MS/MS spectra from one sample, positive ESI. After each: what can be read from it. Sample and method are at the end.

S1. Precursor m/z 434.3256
91.0549 / 0.052 (C7H7+)
95.0513 / 0.035
95.0837 / 0.042 (C7H11+)
96.0930 / 0.029
109.1009 / 0.043 (C8H13+)
119.0485 / 0.174 (C8H7O+)
120.0538 / 0.057
121.0681 / 0.052
123.0438 / 0.187 (C7H7O2+)
136.0753 / 1.000 (C8H10NO+)
137.0782 / 0.120
147.0436 / 0.135 (C9H7O2+)
154.9843 / 0.031
165.0552 / 0.757 (C9H9O3+)
166.0578 / 0.088
166.0858 / 0.036
182.0806 / 0.337 (C9H12NO3+)
183.0877 / 0.095
What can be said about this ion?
C26H43NO4, [M+H]+, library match (level 2). SMILES CCCCCCCCCCCCCCCCC(=O)NC(Cc1ccc(O)cc1)C(=O)O Branching and double-bond position are not determined by this spectrum. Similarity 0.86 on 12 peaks. Eluted at 476 s.

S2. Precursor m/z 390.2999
55.0608 / 0.020
63.0166 / 0.021
81.0690 / 0.021
93.0689 / 0.044
103.0541 / 0.065 (C8H7+)
107.0510 / 0.027 (C7H7O+)
109.1064 / 0.024
120.0810 / 1.000 (C8H10N+)
121.0843 / 0.113
122.0916 / 0.023
131.0491 / 0.049 (C9H7O+)
139.1048 / 0.022
149.0599 / 0.082 (C9H9O2+)
150.0620 / 0.024
166.0862 / 0.291 (C9H12NO2+)
167.0913 / 0.022
169.0534 / 0.021
274.1904 / 0.023
Identity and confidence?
Level 3: C24H39NO3 | [M+H]+ | Phe-C15:0 or isomer | c1cccc(CC(NC(=O)CCCCCCCCCCCCCC)C(=O)O)c1 Chain isomers are possible. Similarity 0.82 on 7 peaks. Eluted at 484 s.

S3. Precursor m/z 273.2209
111.0799 / 0.170 (C7H11O+)
123.0814 / 0.118 (C8H11O+)
131.0834 / 0.126
135.0794 / 0.133 (C9H11O+)
145.1015 / 0.401 (C11H13+)
149.0985 / 0.132
161.0956 / 0.140 (C11H13O+)
163.1114 / 0.155 (C11H15O+)
173.0973 / 0.145 (C12H13O+)
188.1196 / 0.200
201.1647 / 0.534 (C15H21+)
202.1655 / 0.187
215.1426 / 0.180 (C15H19O+)
230.1654 / 0.162
256.2654 / 0.120
258.1969 / 1.000
259.2001 / 0.246
273.2213 / 0.828 (precursor)
What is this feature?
Composition C19H29O+; not identified further. Estimated probability 0.94. Eluted at 492 s.

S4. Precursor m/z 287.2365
81.0679 / 0.096
95.0860 / 0.196 (C7H11+)
105.0675 / 0.189
107.0845 / 0.111 (C8H11+)
108.0550 / 0.116
119.0846 / 0.124 (C9H11+)
121.1006 / 0.128 (C9H13+)
129.0710 / 0.111 (C10H9+)
133.1002 / 0.117 (C10H13+)
135.0816 / 0.547 (C9H11O+)
137.0931 / 0.097
149.0970 / 0.144 (C10H13O+)
183.1149 / 0.113
185.1334 / 0.137 (C14H17+)
229.1591 / 0.115 (C16H21O+)
269.2242 / 0.120 (C20H29+)
285.2188 / 0.363
287.2357 / 1.000 (precursor)
What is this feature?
Composition C20H31O+; not identified further. Estimated probability 0.98. Eluted at 494 s.

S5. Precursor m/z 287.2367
91.0547 / 0.125 (C7H7+)
105.0687 / 0.091 (C8H9+)
107.0848 / 0.123 (C8H11+)
121.1006 / 0.103 (C9H13+)
131.0868 / 0.130 (C10H11+)
135.0795 / 0.577 (C9H11O+)
135.1151 / 0.108 (C10H15+)
136.0858 / 0.145
145.1037 / 0.117
159.1155 / 0.140 (C12H15+)
163.1104 / 0.085 (C11H15O+)
171.1159 / 0.130 (C13H15+)
199.1487 / 0.091 (C15H19+)
201.1695 / 0.099
229.1588 / 0.102 (C16H21O+)
269.2304 / 0.140
285.2171 / 0.092
287.2365 / 1.000 (precursor)
What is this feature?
Composition C20H31O+; not identified further. Estimated probability 1.00. Eluted at 495 s.

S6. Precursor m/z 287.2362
93.0714 / 0.203 (C7H9+)
95.0863 / 0.200 (C7H11+)
105.0704 / 0.255 (C8H9+)
107.0841 / 0.352 (C8H11+)
109.1016 / 0.224 (C8H13+)
123.1153 / 0.306 (C9H15+)
135.0797 / 0.741 (C9H11O+)
135.1190 / 0.187
145.1023 / 0.303 (C11H13+)
163.1145 / 0.249
165.1262 / 0.283 (C11H17O+)
171.1180 / 0.299 (C13H15+)
177.1275 / 0.302 (C12H17O+)
187.1524 / 0.219
213.1639 / 0.217 (C16H21+)
217.1602 / 0.197 (C15H21O+)
269.2260 / 0.279 (C20H29+)
287.2360 / 1.000 (precursor)
Identity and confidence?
Ion C20H31O+, likely [M+H]+ of C20H30O; structure open. Estimated probability 0.84. Eluted at 502 s.
Ranked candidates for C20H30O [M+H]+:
  0.07 11-oxomiltiradiene, CC(C)C1=CC(=O)C2=C(CCC3C(C)(C)CCCC23C)C1
  0.04 CC12CCC3(C1)C(=CC2=O)CCC1C(C)(C)CCCC13C
  0.89 other

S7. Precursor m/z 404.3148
91.0563 / 0.029
95.0844 / 0.015 (C7H11+)
102.0532 / 0.020
103.0536 / 0.070 (C8H7+)
104.0533 / 0.057
109.0983 / 0.016
117.9602 / 0.018
120.0806 / 1.000 (C8H10N+)
121.0844 / 0.139
131.0500 / 0.034 (C9H7O+)
132.0496 / 0.017
133.0300 / 0.043
149.0584 / 0.060 (C9H9O2+)
150.0567 / 0.067 (C8H8NO2+)
166.0859 / 0.391 (C9H12NO2+)
167.0889 / 0.023
308.2807 / 0.016
354.2972 / 0.025
Annotation?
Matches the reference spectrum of Phe-C16:0. Formula C25H41NO3, ion [M+H]+, structure O=C(O)C(Cc1ccccc1)NC(=O)CCCCCCCCCCCCCCC. The isomer FA 16:0 amide of phenylalanine fits about as well. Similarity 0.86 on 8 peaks. Eluted at 505 s.

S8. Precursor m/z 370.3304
81.0703 / 0.131 (C6H9+)
83.0931 / 0.050
86.0765 / 0.054
86.0969 / 0.830 (C5H12N+)
87.1038 / 0.063
93.0754 / 0.053
95.0857 / 0.109 (C7H11+)
95.1057 / 0.064
109.1014 / 0.064 (C8H13+)
123.1173 / 0.087 (C9H15+)
132.1013 / 1.000 (C6H14NO2+)
151.1495 / 0.056 (C11H19+)
157.1023 / 0.094 (C12H13+)
221.2241 / 0.054 (C16H29+)
253.1725 / 0.078
324.3245 / 0.114 (C21H42NO+)
325.2156 / 0.067
327.2257 / 0.100
Annotation?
Composition C22H44NO3+; not identified further. Estimated probability 1.00. Eluted at 506 s.

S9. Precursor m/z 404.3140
77.0379 / 0.035
84.0907 / 0.026
93.0706 / 0.041
95.0891 / 0.046
101.0299 / 0.028
103.0550 / 0.033 (C8H7+)
119.9595 / 0.027
120.0807 / 1.000 (C8H10N+)
121.0836 / 0.086
131.0479 / 0.091 (C9H7O+)
149.0568 / 0.103
164.9613 / 0.030
166.0852 / 0.303 (C9H12NO2+)
167.0867 / 0.038
185.1021 / 0.027
225.1495 / 0.045
287.1061 / 0.030
367.1753 / 0.027
What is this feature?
Formula C25H41NO3, ion [M+H]+. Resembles Phe-C16:0 (CCCCCCCCCCCCCCCC(=O)NC(Cc1ccccc1)C(=O)O) but not peak for peak; possibly an isomer. Ambiguous: FA 16:0 amide of phenylalanine fits too. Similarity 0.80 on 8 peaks. Eluted at 509 s.

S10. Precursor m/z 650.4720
117.0889 / 0.151
197.1900 / 0.260 (C13H25O+)
211.2006 / 0.115
225.2193 / 0.238 (C15H29O+)
239.2424 / 0.113
285.2602 / 0.117 (C21H33+)
293.2214 / 0.136 (C15H34O3P+)
300.8434 / 0.115
321.2405 / 0.428 (C20H33O3+)
323.2195 / 0.133 (C19H31O4+)
327.2236 / 0.214
349.1909 / 0.126 (C20H30O3P+)
351.2480 / 0.263
365.1365 / 0.126
425.2094 / 0.118
509.4517 / 1.000
510.4553 / 0.297
511.4620 / 0.261
What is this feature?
Level 3: PE 29:0 | C34H68NO8P | [M+H]+. Eluted at 520 s.

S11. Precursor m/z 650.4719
87.0455 / 0.067 (C4H7O2+)
95.0849 / 0.084 (C7H11+)
109.1004 / 0.098 (C8H13+)
117.0915 / 0.095 (C6H13O2+)
123.1156 / 0.120 (C9H15+)
197.1904 / 0.067 (C13H25O+)
211.2068 / 0.106 (C14H27O+)
225.2181 / 0.125
255.2671 / 0.066 (C17H35O+)
285.2366 / 0.085
293.2067 / 0.126
321.2400 / 0.101 (C20H33O3+)
351.2451 / 0.078
381.2941 / 0.084
509.4522 / 1.000
509.5266 / 0.087
510.4568 / 0.453
511.4602 / 0.072
What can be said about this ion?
PE 29:0, C34H68NO8P, [M+H]+; phosphatidylethanolamine by its class-specific fragments. Eluted at 528 s.

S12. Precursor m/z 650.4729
85.1012 / 0.057 (C6H13+)
95.0857 / 0.120 (C7H11+)
109.1023 / 0.056 (C8H13+)
123.1155 / 0.088 (C9H15+)
197.1890 / 0.091 (C13H25O+)
207.2120 / 0.042 (C15H27+)
211.2038 / 0.162 (C14H27O+)
225.2203 / 0.156 (C15H29O+)
239.2342 / 0.048 (C16H31O+)
240.2368 / 0.051
254.2467 / 0.090 (C16H32NO+)
285.2442 / 0.075 (C17H33O3+)
321.2359 / 0.074
351.2463 / 0.051
352.2480 / 0.038
509.4525 / 1.000 (C32H61O4+)
510.4567 / 0.425
511.4622 / 0.069
Best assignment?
Fragments are those of a phosphatidylethanolamine. Mass fits PE 29:0, C34H68NO8P, as [M+H]+. Eluted at 533 s.

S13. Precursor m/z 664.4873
95.0888 / 0.077
97.1029 / 0.077 (C7H13+)
123.1185 / 0.241 (C9H15+)
127.1527 / 0.090
150.1256 / 0.072
211.2055 / 0.088 (C14H27O+)
216.0685 / 0.071
299.2511 / 0.078
329.2212 / 0.072 (C18H34O3P+)
351.2502 / 0.087 (C21H35O4+)
447.7022 / 0.077
521.4506 / 0.079
523.4690 / 1.000 (C33H63O4+)
524.4719 / 0.357
622.0262 / 0.403
623.0300 / 0.084
662.4482 / 0.082
662.7720 / 0.074
Identity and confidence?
phosphatidylethanolamine; PE 30:0; C35H70NO8P; [M+H]+. Eluted at 552 s.

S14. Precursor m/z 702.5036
81.0688 / 0.147 (C6H9+)
97.1028 / 0.098 (C7H13+)
117.0910 / 0.065 (C6H13O2+)
121.0991 / 0.068
123.1198 / 0.134
135.1151 / 0.190 (C10H15+)
137.1354 / 0.091
149.1310 / 0.156 (C11H17+)
219.2088 / 0.079 (C16H27+)
251.2331 / 0.143
314.2453 / 0.066
355.2412 / 0.086
374.2010 / 0.073
419.3353 / 0.067
561.4827 / 1.000
562.4883 / 0.471
563.4941 / 0.183
564.4963 / 0.068
Annotation?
Lipid: PE 33:2 (C38H72NO8P, [M+H]+). Eluted at 553 s.

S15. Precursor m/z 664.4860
95.0854 / 0.084 (C7H11+)
109.0995 / 0.089 (C8H13+)
123.1170 / 0.049 (C9H15+)
211.2066 / 0.070 (C14H27O+)
225.2197 / 0.071 (C15H29O+)
239.2347 / 0.106 (C16H31O+)
240.2396 / 0.048
254.2458 / 0.099 (C16H32NO+)
268.2589 / 0.045
282.2726 / 0.048
285.2420 / 0.048 (C17H33O3+)
313.2757 / 0.053 (C19H37O3+)
343.2208 / 0.044
521.4523 / 0.049
523.4693 / 1.000 (C33H63O4+)
524.4702 / 0.335
525.4738 / 0.089
622.0294 / 0.108
Best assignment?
Ion C35H71NO8P+, likely [M+H]+ of C35H70NO8P; structure open. Likely class: Glycerophospholipids. Estimated probability 0.94. Eluted at 564 s.

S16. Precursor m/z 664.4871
95.0863 / 0.043 (C7H11+)
97.1011 / 0.058 (C7H13+)
111.1154 / 0.045 (C8H15+)
123.1165 / 0.064 (C9H15+)
211.2054 / 0.116 (C14H27O+)
239.2375 / 0.062 (C16H31O+)
240.2416 / 0.062
254.2489 / 0.120 (C16H32NO+)
268.2616 / 0.089 (C17H34NO+)
285.2394 / 0.047 (C17H33O3+)
299.2553 / 0.071 (C18H35O3+)
313.2729 / 0.066 (C19H37O3+)
393.2958 / 0.051
523.4692 / 1.000 (C33H63O4+)
524.4719 / 0.566
525.4785 / 0.107
622.0272 / 0.116
623.0235 / 0.043
Best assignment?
phosphatidylethanolamine; PE 30:0; C35H70NO8P; [M+H]+. Eluted at 565 s.

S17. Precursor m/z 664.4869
95.0849 / 0.050 (C7H11+)
109.1005 / 0.043 (C8H13+)
111.1134 / 0.022
123.1156 / 0.051 (C9H15+)
211.2043 / 0.109 (C14H27O+)
212.2110 / 0.023
239.2349 / 0.118 (C16H31O+)
254.2456 / 0.078 (C16H32NO+)
268.2631 / 0.022
282.2760 / 0.035
285.2430 / 0.033
299.2571 / 0.022
313.2713 / 0.024
327.2254 / 0.035
523.4686 / 1.000 (C33H63O4+)
524.4723 / 0.382
525.4726 / 0.074
622.0226 / 0.031
Best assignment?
Composition C35H71NO8P+; not identified further. Likely class: Glycerophospholipids. Estimated probability 1.00. Eluted at 572 s.

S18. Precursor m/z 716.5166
95.0865 / 0.067 (C7H11+)
109.1013 / 0.103 (C8H13+)
120.9693 / 0.053
121.1005 / 0.059 (C9H13+)
136.1207 / 0.064
137.1337 / 0.080 (C10H17+)
151.1458 / 0.054
237.2222 / 0.133 (C16H29O+)
265.2515 / 0.090 (C18H33O+)
280.2624 / 0.103 (C18H34NO+)
308.2979 / 0.066 (C20H38NO+)
311.2578 / 0.102 (C19H35O3+)
339.2848 / 0.096
352.2610 / 0.056
369.2592 / 0.067
575.4992 / 1.000
576.5021 / 0.553 (C36H66NO4+)
577.5083 / 0.216
Best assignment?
C39H74NO8P, [M+H]+: PE 34:2 or an isomer (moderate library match). Belongs to phosphatidylethanolamine. Eluted at 588 s.

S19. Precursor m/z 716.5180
95.0848 / 0.059 (C7H11+)
109.1018 / 0.078 (C8H13+)
111.1170 / 0.057 (C8H15+)
121.0991 / 0.106
135.1151 / 0.110 (C10H15+)
145.0476 / 0.073
151.1483 / 0.080 (C11H19+)
219.2066 / 0.063
237.2193 / 0.070 (C16H29O+)
265.2512 / 0.094 (C18H33O+)
311.2585 / 0.064 (C19H35O3+)
339.2853 / 0.089
369.2603 / 0.172
370.2649 / 0.098
387.2706 / 0.080
575.5005 / 1.000 (C37H67O4+)
576.5022 / 0.523 (C36H66NO4+)
577.5105 / 0.132
What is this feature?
PE 34:2, C39H74NO8P, [M+H]+; phosphatidylethanolamine by its class-specific fragments. Eluted at 590 s.

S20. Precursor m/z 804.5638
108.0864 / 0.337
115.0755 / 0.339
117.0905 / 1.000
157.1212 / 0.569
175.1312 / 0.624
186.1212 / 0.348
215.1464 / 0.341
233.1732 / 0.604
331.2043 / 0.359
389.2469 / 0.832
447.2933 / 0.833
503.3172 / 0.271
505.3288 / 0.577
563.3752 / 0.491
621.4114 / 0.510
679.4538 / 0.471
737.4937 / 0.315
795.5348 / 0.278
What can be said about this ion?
No annotation. Eluted at 592 s.

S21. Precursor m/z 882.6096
97.1047 / 0.120
109.0273 / 0.166 (C6H5O2+)
123.1173 / 0.151 (C9H15+)
145.0483 / 0.145 (C6H9O4+)
207.2174 / 0.117
225.2200 / 0.277 (C15H29O+)
226.2234 / 0.149
261.2335 / 0.134
299.2613 / 0.263
313.2688 / 0.152
356.2517 / 0.115
369.2620 / 0.945
370.2658 / 0.238
373.2527 / 0.120 (C27H33O+)
387.2718 / 1.000
388.2788 / 0.290
712.4802 / 0.176 (C35H70NO13+)
880.5946 / 0.127
Identity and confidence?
Tentative composition C45H88NO15+. Estimated probability 0.58. Eluted at 603 s.

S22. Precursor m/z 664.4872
81.0705 / 0.019
85.1014 / 0.029
95.0860 / 0.101 (C7H11+)
97.1016 / 0.020
109.1028 / 0.033
123.1152 / 0.062 (C9H15+)
137.1310 / 0.024
211.2055 / 0.096 (C14H27O+)
225.2208 / 0.023
239.2341 / 0.089
254.2467 / 0.074 (C16H32NO+)
255.2467 / 0.028
285.2399 / 0.034
299.2550 / 0.020
313.2704 / 0.056 (C19H37O3+)
523.4683 / 1.000 (C33H63O4+)
524.4728 / 0.388
525.4747 / 0.093
What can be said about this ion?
Fragments are those of a phosphatidylethanolamine. Mass fits PE 30:0, C35H70NO8P, as [M+H]+. Eluted at 604 s.

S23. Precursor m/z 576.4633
105.0005 / 1.000 (C3H5O2S+)
106.0028 / 0.062
106.9975 / 0.075 (C2H3O5+)
111.1169 / 0.097 (C8H15+)
123.0095 / 0.062
159.0112 / 0.029
169.1927 / 0.035
177.0208 / 0.030
241.2176 / 0.045 (C15H29O2+)
273.1874 / 0.117
291.1959 / 0.141
313.2063 / 0.033
345.2075 / 0.220
346.2094 / 0.107
347.2067 / 0.040
363.2209 / 0.053 (C18H35O5S+)
531.4006 / 0.138
532.4088 / 0.118 (C29H58NO5S+)
Annotation?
Ion C32H66NO5S+, likely [M+NH4]+ of C32H62O5S; structure open. Likely class: Carboxylic acids and derivatives. Estimated probability 0.95. Eluted at 620 s.

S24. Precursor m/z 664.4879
95.0856 / 0.142 (C7H11+)
109.1019 / 0.165 (C8H13+)
122.0236 / 0.086 (C6H4NO2+)
123.1165 / 0.095 (C9H15+)
123.9214 / 0.082
166.0995 / 0.066
211.2057 / 0.218 (C14H27O+)
212.2122 / 0.069
225.2229 / 0.109 (C15H29O+)
239.2353 / 0.098 (C16H31O+)
291.2267 / 0.076
313.2720 / 0.127 (C19H37O3+)
360.2383 / 0.143
523.4686 / 1.000 (C33H63O4+)
524.4725 / 0.468
525.4730 / 0.110
622.0179 / 0.075
662.4404 / 0.110
What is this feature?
phosphatidylethanolamine; PE 30:0; C35H70NO8P; [M+H]+. Eluted at 637 s.

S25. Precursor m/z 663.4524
327.0771 / 0.036
363.1723 / 0.022
383.1415 / 0.093 (C22H24O4P+)
384.1398 / 0.020
439.2018 / 0.334 (C26H32O4P+)
440.2068 / 0.104
441.2130 / 0.019
495.2651 / 1.000 (C30H40O4P+)
495.3612 / 0.018
496.2692 / 0.387
497.2716 / 0.081
551.3288 / 0.775 (C34H48O4P+)
552.3322 / 0.269
553.3331 / 0.070
607.3905 / 0.442 (C38H56O4P+)
608.3946 / 0.215
609.3995 / 0.070
663.4531 / 0.134
What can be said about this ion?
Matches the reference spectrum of Tris(2,4-di-tert-butylphenyl)phosphate. Formula C42H63O4P, ion [M+H]+, structure CC(C)(C)c1ccc(OP(=O)(Oc2ccc(C(C)(C)C)cc2C(C)(C)C)Oc2ccc(C(C)(C)C)cc2C(C)(C)C)c(C(C)(C)C)c1. Belongs to Organic acids and derivatives / Organic phosphoric acids and derivatives. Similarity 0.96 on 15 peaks. Eluted at 692 s.

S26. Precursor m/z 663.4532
308.1096 / 0.015
327.0795 / 0.017
363.1739 / 0.024
383.1384 / 0.092 (C22H24O4P+)
384.1446 / 0.034
439.2026 / 0.289 (C26H32O4P+)
440.2066 / 0.070
441.2088 / 0.017
495.2655 / 1.000 (C30H40O4P+)
496.2693 / 0.301
497.2708 / 0.047
551.3271 / 0.497 (C34H48O4P+)
552.3315 / 0.217
553.3347 / 0.040
607.3909 / 0.396 (C38H56O4P+)
608.3927 / 0.155
609.3961 / 0.035
663.4559 / 0.150
What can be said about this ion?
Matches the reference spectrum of Tris(2,4-di-tert-butylphenyl)phosphate. Formula C42H63O4P, ion [M+H]+, structure CC(C)(C)c1ccc(OP(=O)(Oc2ccc(C(C)(C)C)cc2C(C)(C)C)Oc2ccc(C(C)(C)C)cc2C(C)(C)C)c(C(C)(C)C)c1. Compound class: Organic acids and derivatives / Organic phosphoric acids and derivatives. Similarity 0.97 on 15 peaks. Eluted at 694 s.

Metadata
Source given for the study: environmental samples
Acquired on: maXis
Preparation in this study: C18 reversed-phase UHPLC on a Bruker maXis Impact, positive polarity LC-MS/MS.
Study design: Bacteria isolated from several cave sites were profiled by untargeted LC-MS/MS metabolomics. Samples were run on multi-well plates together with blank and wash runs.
Setting: cave
Material: bacterial isolate
Dataset: Cave Bacteria Metabolic Profiling
Keywords: Cave Bacteria
MassIVE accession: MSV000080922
